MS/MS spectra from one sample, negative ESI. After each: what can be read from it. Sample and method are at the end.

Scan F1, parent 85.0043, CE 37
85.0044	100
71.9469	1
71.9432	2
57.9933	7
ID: Likely formula C2H2N2O2 ([M-H]-, ion C2HN2O2-). Confidence 0.94. tR 20.7 min.
Peak formulas, by exact mass: 85.0044 C2HN2O2- (precursor); 57.9933 CNO2- (HCN lost)

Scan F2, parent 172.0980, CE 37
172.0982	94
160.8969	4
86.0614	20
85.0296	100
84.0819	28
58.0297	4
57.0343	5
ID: Likely formula C8H15NO3 ([M-H]-, ion C8H14NO3-). Confidence 0.99. tR 20.5 min.
Structure candidates for C8H15NO3 [M-H]-, most likely first: CC(C)(C(=O)O)N1CCOCC1, p=0.33; none of these, p=0.67
Peak formulas, by exact mass: 172.0982 C8H14NO3- (precursor); 86.0614 C4H8NO- (C4H6O2 lost); 85.0296 C4H5O2- (C4H9NO lost); 84.0819 C5H10N- (C3H4O3 lost); 58.0297 C2H4NO-; 57.0343 C3H5O-

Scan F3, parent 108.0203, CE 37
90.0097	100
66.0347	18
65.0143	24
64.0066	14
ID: Likely formula C4H3N3O ([M-H]-, ion C4H2N3O-). Confidence 0.98. tR 20.6 min.
Structure candidates for C4H3N3O [M-H]-, most likely first: 2-[amino(hydroxy)methylidene]propanedinitrile, N#CC(C#N)=C(N)O, p=0.20; N#CCC(C#N)=NO (in silico), p=0.11; 2-[(hydroxyamino)methylidene]propanedinitrile, N#CC(C#N)=CNO, p=0.07; none of these, p=0.62
Peak formulas, by exact mass: 90.0097 C4N3- (H2O lost); 65.0143 C3HN2- (HNCO lost); 64.0066 C3N2-•

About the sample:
Species: Mus musculus
Mass spectrometer: Thermo Q Exactive Plus Orbitrap
Material: primary hepatocytes
Treatment: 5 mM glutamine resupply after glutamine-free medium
Genotype: GLS2 knockout
Time: 60 min after glutamine
This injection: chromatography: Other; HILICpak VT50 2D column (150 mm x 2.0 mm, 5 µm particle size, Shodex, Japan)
Title: GLS2KO vs WT mouse hepatocytes
Repository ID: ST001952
